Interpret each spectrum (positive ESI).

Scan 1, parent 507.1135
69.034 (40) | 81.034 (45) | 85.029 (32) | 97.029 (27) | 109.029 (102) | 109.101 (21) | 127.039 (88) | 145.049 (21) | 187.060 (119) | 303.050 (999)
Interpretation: Quercetin-3-O-glucosyl-6''-acetate, C23H22O13, [M+H]+, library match (level 2). SMILES CC(=O)OCC1OC(Oc2c(-c3ccc(O)c(O)c3)oc3cc(O)cc(O)c3c2=O)C(O)C(O)C1O Stereochemistry is not determined. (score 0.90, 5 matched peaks). tR 298 s.
Annotated peaks: 303.050 C15H11O7+; 187.060 C8H11O5+; 127.039 C6H7O3+; 109.029 C6H5O2+; 81.034 C5H5O+

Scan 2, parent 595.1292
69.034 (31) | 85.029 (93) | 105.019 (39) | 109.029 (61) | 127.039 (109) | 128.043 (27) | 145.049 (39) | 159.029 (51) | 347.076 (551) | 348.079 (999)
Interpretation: Ion formula probably C26H27O16+. tR 300 s.
Annotated peaks: 347.076 C17H15O8+; 159.029 C6H7O5+; 127.039 C6H7O3+; 109.029 C6H5O2+; 85.029 C4H5O2+

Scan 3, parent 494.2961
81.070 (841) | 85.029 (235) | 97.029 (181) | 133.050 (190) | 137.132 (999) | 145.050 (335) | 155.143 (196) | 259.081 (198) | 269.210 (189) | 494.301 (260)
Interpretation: Likely formula C23H40O10 ([M+NH4]+, ion C23H44NO10+). tR 306 s.
Annotated peaks: 494.301 C23H44NO10+ (precursor); 269.210 C16H29O3+; 259.081 C11H15O7+; 155.143 C10H19O+; 145.050 C6H9O4+; 137.132 C10H17+; 133.050 C5H9O4+; 97.029 C5H5O2+; 85.029 C4H5O2+; 81.070 C6H9+

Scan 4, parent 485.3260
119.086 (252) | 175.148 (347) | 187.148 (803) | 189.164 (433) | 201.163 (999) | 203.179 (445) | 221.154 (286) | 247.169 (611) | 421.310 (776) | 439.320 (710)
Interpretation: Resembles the [M+H]+ spectrum of ilexgeninA (CC1CCC2(C(=O)O)CCC3(C)C(=CCC4C5(C)CCC(O)C(C)(C(=O)O)C5CCC43C)C2C1(C)O, m/z 503.3367); the precursor differs by -H2O. Ion formula C30H45O5+. The scaffold is a hypothesis. tR 306 s.
Annotated peaks: 439.320 C29H43O3+ (loss of CH2O2); 421.310 C29H41O2+ (loss of CH2O2 + H2O); 247.169 C16H23O2+; 221.154 C14H21O2+; 201.163 C15H21+; 189.164 C14H21+; 187.148 C14H19+; 175.148 C13H19+; 119.086 C9H11+

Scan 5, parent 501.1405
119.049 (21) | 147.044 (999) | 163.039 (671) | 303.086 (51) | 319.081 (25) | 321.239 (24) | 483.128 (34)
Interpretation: Likely formula C25H24O11 ([M+H]+, ion C25H25O11+). tR 314 s.
Annotated peaks: 303.086 C16H15O6+ (loss of C9H10O5); 163.039 C9H7O3+; 147.044 C9H7O2+
Structure candidates for C25H24O11 [M+H]+, most likely first: O=C(C=Cc1ccc(O)c(O)c1)OC1CC(O)(C(=O)O)CC(O)C1OC(=O)C=Cc1ccc(O)cc1, p=5%; O=C(C=Cc1cccc(O)c1)OC1CC(O)(C(=O)O)CC(O)C1OC(=O)C=Cc1ccc(O)c(O)c1, p=5%; not listed, p=90%

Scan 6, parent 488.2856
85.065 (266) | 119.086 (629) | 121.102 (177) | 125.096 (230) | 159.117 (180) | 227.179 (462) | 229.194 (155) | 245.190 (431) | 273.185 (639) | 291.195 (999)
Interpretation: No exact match. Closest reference: a known compound, C=CC1(C)CC(O)C2C(C)C(=O)OC2C1C(C)=COC1OC(CO)C(O)C(O)C1O ([M+NH4]+ 446.2385), shifted by +42.0470 (+C3H6). Formula C24H38O9, [M+NH4]+. The scaffold is a hypothesis. tR 317 s.
Annotated peaks: 291.195 C18H27O3+ (loss of C6H15NO6); 245.190 C17H25O+; 227.179 C17H23+; 159.117 C12H15+; 125.096 C8H13O+; 121.102 C9H13+; 119.086 C9H11+; 85.065 C5H9O+

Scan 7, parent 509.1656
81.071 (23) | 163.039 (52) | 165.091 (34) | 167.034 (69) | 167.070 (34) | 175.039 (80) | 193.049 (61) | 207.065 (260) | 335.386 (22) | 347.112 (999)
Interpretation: Likely formula C24H28O12 ([M+H]+, ion C24H29O12+). tR 318 s.
Annotated peaks: 347.112 C18H19O7+ (loss of C6H10O5); 207.065 C11H11O4+; 193.049 C10H9O4+; 175.039 C10H7O3+; 167.034 C8H7O4+; 163.039 C9H7O3+
Structure candidates for C24H28O12 [M+H]+, most likely first: COc1cc(O)c2c(c1)OC(c1cc(OC)c(OC3OC(CO)C(O)C(O)C3O)c(OC)c1)CC2=O (in silico), p=6%; COc1c(O)cc(C2CC(=O)c3c(O)c(C)c(OC4OC(CO)C(O)C(O)C4O)c(C)c3O2)cc1O, p=6%; COc1cc(O)c2c(c1)OC(c1cc(OC)c(O)c(OC)c1)C(OC1OC(CO)C(O)C(O)C1O)=C2, p=5%; COc1cc(O)c(C(=O)C=Cc2cc(OC)c(O)c(OC)c2)c(OC2OC(CO)C(O)C(O)C2O)c1 (in silico), p=4%; not listed, p=79%

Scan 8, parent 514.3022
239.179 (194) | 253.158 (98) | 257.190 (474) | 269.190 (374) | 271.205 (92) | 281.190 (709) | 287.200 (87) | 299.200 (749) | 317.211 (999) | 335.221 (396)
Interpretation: Likely formula C26H40O9 ([M+NH4]+, ion C26H44NO9+). tR 319 s.
Annotated peaks: 335.221 C20H31O4+ (loss of C6H13NO5); 317.211 C20H29O3+ (loss of C6H15NO6); 287.200 C19H27O2+; 281.190 C20H25O+; 269.190 C19H25O+; 257.190 C18H25O+; 253.158 C18H21O+; 239.179 C18H23+

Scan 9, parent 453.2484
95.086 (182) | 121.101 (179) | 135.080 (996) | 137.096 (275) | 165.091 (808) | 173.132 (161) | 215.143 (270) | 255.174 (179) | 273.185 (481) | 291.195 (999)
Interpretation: Likely formula C24H36O8 ([M+H]+, ion C24H37O8+). tR 326 s.
Annotated peaks: 291.195 C18H27O3+ (loss of C6H10O5); 273.185 C18H25O2+ (loss of C6H12O6); 255.174 C18H23O+ (loss of C6H14O7); 215.143 C15H19O+; 173.132 C13H17+; 165.091 C10H13O2+; 137.096 C9H13O+; 135.080 C9H11O+; 121.101 C9H13+; 95.086 C7H11+

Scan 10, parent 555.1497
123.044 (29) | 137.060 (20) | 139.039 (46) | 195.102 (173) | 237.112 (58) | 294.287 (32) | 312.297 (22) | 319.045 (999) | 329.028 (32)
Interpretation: Likely formula C28H26O12 ([M+H]+, ion C28H27O12+). tR 328 s.
Annotated peaks: 319.045 C15H11O8+; 237.112 C13H17O4+; 195.102 C11H15O3+; 139.039 C7H7O3+

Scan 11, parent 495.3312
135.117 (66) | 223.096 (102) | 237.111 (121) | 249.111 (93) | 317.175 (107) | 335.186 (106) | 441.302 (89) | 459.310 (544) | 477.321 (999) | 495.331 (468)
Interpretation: Ion formula probably C28H47O7+. tR 334 s.
Annotated peaks: 495.331 C28H47O7+ (precursor); 477.321 C28H45O6+ (loss of H2O); 459.310 C28H43O5+ (loss of 2 H2O); 441.302 C28H41O4+ (loss of 3 H2O); 335.186 C19H27O5+ (loss of C9H20O2); 249.111 C14H17O4+; 237.111 C13H17O4+; 223.096 C12H15O4+; 135.117 C10H15+

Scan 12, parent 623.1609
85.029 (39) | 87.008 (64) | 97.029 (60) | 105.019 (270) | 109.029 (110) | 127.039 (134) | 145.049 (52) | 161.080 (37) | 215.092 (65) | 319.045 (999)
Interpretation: Composition C28H31O16+; not identified further. tR 337 s.
Annotated peaks: 319.045 C15H11O8+; 215.092 C10H15O5+; 145.049 C6H9O4+; 127.039 C6H7O3+; 109.029 C6H5O2+; 105.019 C3H5O4+; 97.029 C5H5O2+; 87.008 C3H3O3+

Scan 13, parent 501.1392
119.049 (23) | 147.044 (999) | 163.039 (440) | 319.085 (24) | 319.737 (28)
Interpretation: Composition C25H25O11+; not identified further. tR 359 s.
Annotated peaks: 163.039 C9H7O3+; 147.044 C9H7O2+

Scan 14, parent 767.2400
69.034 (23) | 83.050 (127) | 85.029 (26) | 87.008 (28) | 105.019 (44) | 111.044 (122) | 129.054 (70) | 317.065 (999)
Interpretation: Composition C35H43O19+; not identified further. tR 359 s.
Annotated peaks: 317.065 C16H13O7+; 129.054 C6H9O3+; 111.044 C6H7O2+; 105.019 C3H5O4+; 83.050 C5H7O+

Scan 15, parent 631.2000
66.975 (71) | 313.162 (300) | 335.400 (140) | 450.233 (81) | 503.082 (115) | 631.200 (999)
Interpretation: Not annotated. tR 360 s.

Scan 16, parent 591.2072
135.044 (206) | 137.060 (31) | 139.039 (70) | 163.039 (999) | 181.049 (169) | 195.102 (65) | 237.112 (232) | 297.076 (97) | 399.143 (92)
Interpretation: Ion formula probably C29H35O13+. tR 367 s.
Annotated peaks: 399.143 C22H23O7+ (loss of C7H12O6); 297.076 C17H13O5+; 237.112 C13H17O4+; 195.102 C11H15O3+; 181.049 C9H9O4+; 163.039 C9H7O3+; 139.039 C7H7O3+; 135.044 C8H7O2+

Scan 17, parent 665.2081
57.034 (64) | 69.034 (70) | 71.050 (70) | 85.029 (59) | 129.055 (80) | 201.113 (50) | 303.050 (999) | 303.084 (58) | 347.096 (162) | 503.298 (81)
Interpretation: Likely formula C31H36O16 ([M+H]+, ion C31H37O16+). tR 369 s.
Annotated peaks: 303.050 C15H11O7+; 201.113 C10H17O4+; 129.055 C6H9O3+; 85.029 C4H5O2+; 71.050 C4H7O+; 69.034 C4H5O+; 57.034 C3H5O+

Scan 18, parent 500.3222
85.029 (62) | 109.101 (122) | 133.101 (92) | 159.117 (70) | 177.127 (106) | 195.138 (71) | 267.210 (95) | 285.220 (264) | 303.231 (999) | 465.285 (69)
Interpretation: Likely formula C26H42O8 ([M+NH4]+, ion C26H46NO8+). tR 377 s.
Annotated peaks: 465.285 C26H41O7+ (loss of H2O + NH3); 303.231 C20H31O2+ (loss of C6H15NO6); 267.210 C20H27+; 195.138 C12H19O2+; 177.127 C12H17O+; 159.117 C12H15+; 133.101 C10H13+; 109.101 C8H13+; 85.029 C4H5O2+

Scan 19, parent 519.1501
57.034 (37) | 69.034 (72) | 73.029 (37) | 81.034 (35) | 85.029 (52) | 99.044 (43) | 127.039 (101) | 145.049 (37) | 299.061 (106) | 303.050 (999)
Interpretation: Likely formula C25H26O12 ([M+H]+, ion C25H27O12+). tR 379 s.
Annotated peaks: 303.050 C15H11O7+; 299.061 C9H15O11+; 127.039 C6H7O3+; 99.044 C5H7O2+; 85.029 C4H5O2+; 69.034 C4H5O+

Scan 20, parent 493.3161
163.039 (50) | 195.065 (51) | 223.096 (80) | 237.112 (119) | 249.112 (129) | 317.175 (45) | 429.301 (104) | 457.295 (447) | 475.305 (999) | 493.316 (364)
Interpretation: Ion formula probably C28H45O7+. tR 382 s.
Annotated peaks: 493.316 C28H45O7+ (precursor); 475.305 C28H43O6+ (loss of H2O); 457.295 C28H41O5+ (loss of 2 H2O); 429.301 C27H41O4+ (loss of CH2O2 + H2O); 317.175 C19H25O4+ (loss of C9H20O3); 249.112 C14H17O4+; 237.112 C13H17O4+; 223.096 C12H15O4+; 195.065 C10H11O4+; 163.039 C9H7O3+

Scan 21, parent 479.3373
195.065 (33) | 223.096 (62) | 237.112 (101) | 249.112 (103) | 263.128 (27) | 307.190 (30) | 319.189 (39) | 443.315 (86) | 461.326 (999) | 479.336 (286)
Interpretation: Likely formula C28H46O6 ([M+H]+, ion C28H47O6+). tR 386 s.
Annotated peaks: 479.336 C28H47O6+ (precursor); 461.326 C28H45O5+ (loss of H2O); 443.315 C28H43O4+ (loss of 2 H2O); 249.112 C14H17O4+; 237.112 C13H17O4+; 223.096 C12H15O4+

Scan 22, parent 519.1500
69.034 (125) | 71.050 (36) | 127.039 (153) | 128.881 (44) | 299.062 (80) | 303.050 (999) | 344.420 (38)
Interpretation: Likely formula C25H26O12 ([M+H]+, ion C25H27O12+). tR 448 s.
Annotated peaks: 303.050 C15H11O7+; 299.062 C9H15O11+; 127.039 C6H7O3+; 69.034 C4H5O+

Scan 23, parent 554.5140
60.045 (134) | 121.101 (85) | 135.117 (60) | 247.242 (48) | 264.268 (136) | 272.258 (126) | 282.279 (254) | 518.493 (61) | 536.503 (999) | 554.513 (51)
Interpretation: Likely formula C34H67NO4 ([M+H]+, ion C34H68NO4+). tR 457 s.
Annotated peaks: 554.513 C34H68NO4+ (precursor); 536.503 C34H66NO3+ (loss of H2O); 518.493 C34H64NO2+ (loss of 2 H2O); 282.279 C18H36NO+; 272.258 C16H34NO2+; 264.268 C18H34N+; 247.242 C18H31+; 135.117 C10H15+; 121.101 C9H13+; 60.045 C2H6NO+

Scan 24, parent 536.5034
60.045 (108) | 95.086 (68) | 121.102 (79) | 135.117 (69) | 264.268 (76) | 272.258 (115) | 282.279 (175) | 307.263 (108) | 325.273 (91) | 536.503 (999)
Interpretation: ceramide; Cer 18:1;O2/16:1; C34H65NO3; [M+H]+. Double-bond positions are not determined. tR 474 s.
Annotated peaks: 536.503 C34H66NO3+ (precursor); 325.273 C20H37O3+; 307.263 C20H35O2+; 282.279 C18H36NO+; 272.258 C16H34NO2+; 264.268 C18H34N+; 135.117 C10H15+; 121.102 C9H13+; 95.086 C7H11+; 60.045 C2H6NO+

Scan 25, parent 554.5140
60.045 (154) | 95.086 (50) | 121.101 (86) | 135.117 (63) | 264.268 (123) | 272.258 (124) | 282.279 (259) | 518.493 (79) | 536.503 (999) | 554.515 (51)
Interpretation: Likely formula C34H67NO4 ([M+H]+, ion C34H68NO4+). tR 485 s.
Annotated peaks: 554.515 C34H68NO4+ (precursor); 536.503 C34H66NO3+ (loss of H2O); 518.493 C34H64NO2+ (loss of 2 H2O); 282.279 C18H36NO+; 272.258 C16H34NO2+; 264.268 C18H34N+; 135.117 C10H15+; 121.101 C9H13+; 95.086 C7H11+; 60.045 C2H6NO+

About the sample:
Species: Vaccinium angustifolium
Acquired on: Orbitrap Fusion
Study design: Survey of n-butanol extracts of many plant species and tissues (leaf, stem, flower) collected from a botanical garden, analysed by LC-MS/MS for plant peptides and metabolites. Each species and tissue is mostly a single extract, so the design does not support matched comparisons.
Setting: botanical garden, adult live plants
Material: leaf
Project: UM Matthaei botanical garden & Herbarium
